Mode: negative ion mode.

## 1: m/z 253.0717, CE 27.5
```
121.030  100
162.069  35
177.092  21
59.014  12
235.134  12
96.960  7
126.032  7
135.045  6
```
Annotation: Likely formula C12H14O6 ([M-H]-, ion C12H13O6-).
Possible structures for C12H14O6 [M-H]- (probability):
[(2R,3S,4S)-3,4,5-trihydroxyoxolan-2-yl]methyl benzoate, O=C(OCC1OC(O)C(O)C1O)c1ccccc1 21%
[3,4-dihydroxy-5-(hydroxymethyl)oxolan-2-yl] benzoate, O=C(OC1OC(CO)C(O)C1O)c1ccccc1 9%
[(3R,4R,5R)-2,4,5-trihydroxyoxan-3-yl] benzoate, O=C(OC1C(O)OCC(O)C1O)c1ccccc1 6%
not listed 64%
Fragment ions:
162.069 = C10H10O2-•
135.045 = C8H7O2-
121.030 = C7H5O2-
59.014 = C2H3O2-

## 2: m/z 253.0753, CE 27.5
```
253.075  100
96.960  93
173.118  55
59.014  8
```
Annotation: Likely formula C9H18O6S ([M-H]-, ion C9H17O6S-). Likely class: Organic sulfuric acids and derivatives.
Fragment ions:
253.075 = precursor
173.118 = C9H17O3- (SO3 lost)
96.960 = HO4S-
59.014 = C2H3O2-

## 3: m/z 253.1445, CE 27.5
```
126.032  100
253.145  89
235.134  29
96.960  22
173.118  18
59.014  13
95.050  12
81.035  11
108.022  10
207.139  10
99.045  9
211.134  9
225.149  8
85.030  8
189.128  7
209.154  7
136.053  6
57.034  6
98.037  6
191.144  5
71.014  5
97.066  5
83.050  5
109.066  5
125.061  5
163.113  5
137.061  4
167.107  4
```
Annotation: Ion formula C14H21O4-; adduct and structure open.
Fragment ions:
253.145 = precursor
235.134 = C14H19O3- (H2O lost)
211.134 = C12H19O3- (C2H2O lost)
209.154 = C13H21O2- (CO2 lost)
207.139 = C13H19O2- (CH2O2 lost)
191.144 = C13H19O- (CH2O3 lost)
189.128 = C13H17O- (CH2O2 + H2O lost)
173.118 = C9H17O3- (C5H4O lost)
167.107 = C10H15O2- (C4H6O2 lost)
163.113 = C11H15O- (C3H6O3 lost)
137.061 = C8H9O2-
126.032 = C6H6O3-•
125.061 = C7H9O2-
109.066 = C7H9O-
108.022 = C6H4O2-•
99.045 = C5H7O2-
97.066 = C6H9O-
95.050 = C6H7O-
85.030 = C4H5O2-
83.050 = C5H7O-
81.035 = C5H5O-
71.014 = C3H3O2-
59.014 = C2H3O2-
57.034 = C3H5O-

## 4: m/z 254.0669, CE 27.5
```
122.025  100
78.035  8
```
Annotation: Likely formula C11H13NO6 ([M-H]-, ion C11H12NO6-).
Possible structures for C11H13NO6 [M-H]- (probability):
ribosylnicotinic acid, O=C([O-])c1ccc[n+](C2OC(CO)C(O)C2O)c1 41%
O=C(OC1OC(CO)C(O)C1O)c1cccnc1 12%
not listed 47%
Fragment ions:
122.025 = C6H4NO2-
78.035 = C5H4N-

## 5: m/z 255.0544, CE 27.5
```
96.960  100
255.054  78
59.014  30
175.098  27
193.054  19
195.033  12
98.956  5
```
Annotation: Ion formula C8H15O7S-; adduct and structure open.
Fragment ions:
255.054 = precursor
195.033 = C6H11O5S- (C2H4O2 lost)
193.054 = C7H13O4S- (CH2O3 lost)
175.098 = C8H15O4- (SO3 lost)
96.960 = HO4S-
59.014 = C2H3O2-

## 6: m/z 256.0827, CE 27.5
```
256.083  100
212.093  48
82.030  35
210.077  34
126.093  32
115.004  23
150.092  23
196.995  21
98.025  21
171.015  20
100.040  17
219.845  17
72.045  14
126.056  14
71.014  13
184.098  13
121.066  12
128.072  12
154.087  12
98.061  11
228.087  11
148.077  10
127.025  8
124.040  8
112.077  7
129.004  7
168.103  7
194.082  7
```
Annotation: Ion formula C11H14NO6-; adduct and structure open. Likely class: Carboxylic acids and derivatives.
Fragment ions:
256.083 = precursor
212.093 = C10H14NO4- (CO2 lost)
210.077 = C10H12NO4- (CH2O2 lost)
194.082 = C10H12NO3- (CH2O3 lost)
184.098 = C9H14NO3- (C2O3 lost)
154.087 = C8H12NO2-
150.092 = C9H12NO-
148.077 = C9H10NO-
128.072 = C6H10NO2-
127.025 = C2H7O6-
126.093 = C7H12NO-
126.056 = C6H8NO2-
124.040 = C6H6NO2-
121.066 = C8H9O-
115.004 = C4H3O4-
112.077 = C6H10NO-
100.040 = C4H6NO2-
98.061 = C5H8NO-
98.025 = C4H4NO2-
82.030 = C4H4NO-
72.045 = C3H6NO-
71.014 = C3H3O2-

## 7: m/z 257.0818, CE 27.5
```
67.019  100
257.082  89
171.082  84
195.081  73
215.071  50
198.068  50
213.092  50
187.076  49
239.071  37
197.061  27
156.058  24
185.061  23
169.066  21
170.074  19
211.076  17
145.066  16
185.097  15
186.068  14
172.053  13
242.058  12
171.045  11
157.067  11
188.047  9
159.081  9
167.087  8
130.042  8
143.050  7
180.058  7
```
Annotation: Ion formula C15H13O4-; adduct and structure open.
Fragment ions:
257.082 = precursor
239.071 = C15H11O3- (H2O lost)
215.071 = C13H11O3- (C2H2O lost)
213.092 = C14H13O2- (CO2 lost)
198.068 = C13H10O2-•
197.061 = C13H9O2- (C2H4O2 lost)
195.081 = C14H11O- (CH2O3 lost)
187.076 = C12H11O2- (C3H2O2 lost)
185.097 = C13H13O- (C2O3 lost)
185.061 = C12H9O2- (C3H4O2 lost)
172.053 = C11H8O2-•
171.082 = C12H11O- (C3H2O3 lost)
171.045 = C11H7O2- (C4H6O2 lost)
170.074 = C12H10O-•
169.066 = C12H9O- (C3H4O3 lost)
167.087 = C13H11- (C2H2O4 lost)
159.081 = C11H11O- (C4H2O3 lost)
157.067 = C11H9O-
156.058 = C11H8O-•
145.066 = C10H9O-
143.050 = C10H7O-
67.019 = C4H3O-

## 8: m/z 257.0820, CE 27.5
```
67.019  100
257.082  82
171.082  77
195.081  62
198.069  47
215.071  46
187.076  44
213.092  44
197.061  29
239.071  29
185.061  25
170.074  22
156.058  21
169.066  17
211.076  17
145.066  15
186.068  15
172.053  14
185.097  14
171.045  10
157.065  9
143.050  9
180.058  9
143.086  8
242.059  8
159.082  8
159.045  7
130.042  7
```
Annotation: Ion formula C15H13O4-; adduct and structure open.
Fragment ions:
257.082 = precursor
239.071 = C15H11O3- (H2O lost)
215.071 = C13H11O3- (C2H2O lost)
213.092 = C14H13O2- (CO2 lost)
211.076 = C14H11O2- (CH2O2 lost)
198.069 = C13H10O2-•
197.061 = C13H9O2- (C2H4O2 lost)
195.081 = C14H11O- (CH2O3 lost)
187.076 = C12H11O2- (C3H2O2 lost)
186.068 = C12H10O2-•
185.061 = C12H9O2- (C3H4O2 lost)
172.053 = C11H8O2-•
171.082 = C12H11O- (C3H2O3 lost)
171.045 = C11H7O2- (C4H6O2 lost)
170.074 = C12H10O-•
169.066 = C12H9O- (C3H4O3 lost)
159.082 = C11H11O- (C4H2O3 lost)
159.045 = C10H7O2- (C5H6O2 lost)
157.065 = C11H9O-
156.058 = C11H8O-•
145.066 = C10H9O-
143.086 = C11H11-
143.050 = C10H7O-
67.019 = C4H3O-

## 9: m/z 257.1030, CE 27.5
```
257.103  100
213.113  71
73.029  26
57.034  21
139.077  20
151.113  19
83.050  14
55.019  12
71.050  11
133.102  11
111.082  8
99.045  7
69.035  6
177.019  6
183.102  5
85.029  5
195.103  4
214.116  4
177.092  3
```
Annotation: Likely formula C12H18O6 ([M-H]-, ion C12H17O6-).
Fragment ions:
257.103 = precursor
213.113 = C11H17O4- (CO2 lost)
195.103 = C11H15O3- (CH2O3 lost)
177.092 = C11H13O2- (CH4O4 lost)
177.019 = C9H5O4- (C3H12O2 lost)
151.113 = C10H15O-
139.077 = C8H11O2-
133.102 = C10H13-
111.082 = C7H11O-
99.045 = C5H7O2-
85.029 = C4H5O2-
83.050 = C5H7O-
73.029 = C3H5O2-
71.050 = C4H7O-
69.035 = C4H5O-
57.034 = C3H5O-
55.019 = C3H3O-

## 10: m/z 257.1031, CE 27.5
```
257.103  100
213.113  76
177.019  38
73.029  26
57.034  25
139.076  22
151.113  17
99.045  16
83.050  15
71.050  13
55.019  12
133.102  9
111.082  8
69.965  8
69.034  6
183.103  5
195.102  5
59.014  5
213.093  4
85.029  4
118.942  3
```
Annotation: Likely formula C12H18O6 ([M-H]-, ion C12H17O6-).
Fragment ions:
257.103 = precursor
213.113 = C11H17O4- (CO2 lost)
195.102 = C11H15O3- (CH2O3 lost)
183.103 = C10H15O3- (C2H2O3 lost)
177.019 = C9H5O4- (C3H12O2 lost)
151.113 = C10H15O-
139.076 = C8H11O2-
133.102 = C10H13-
111.082 = C7H11O-
99.045 = C5H7O2-
85.029 = C4H5O2-
83.050 = C5H7O-
73.029 = C3H5O2-
71.050 = C4H7O-
69.034 = C4H5O-
59.014 = C2H3O2-
57.034 = C3H5O-
55.019 = C3H3O-

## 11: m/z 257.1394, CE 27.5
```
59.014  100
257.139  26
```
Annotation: Likely formula C13H22O5 ([M-H]-, ion C13H21O5-).
Fragment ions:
257.139 = precursor
59.014 = C2H3O2-

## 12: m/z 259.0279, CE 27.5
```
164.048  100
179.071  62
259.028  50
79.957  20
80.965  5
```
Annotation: Likely formula C10H12O6S ([M-H]-, ion C10H11O6S-). Likely class: Organic sulfuric acids and derivatives.
Possible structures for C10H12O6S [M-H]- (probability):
C=CCc1cc(OC)c(O)c(OS(=O)(=O)O)c1 (in silico) 6%
C=C(C)c1cc(OS(=O)(=O)O)c(OC)cc1O 4%
not listed 90%
Fragment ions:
259.028 = precursor
179.071 = C10H11O3- (SO3 lost)
164.048 = C9H8O3-•
80.965 = HO3S-

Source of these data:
Study organism: Helianthus annuus
MS platform: Q Exactive
Dataset: Reference metabolome of Helianthus annuus, several tissues, redundant spectra removed
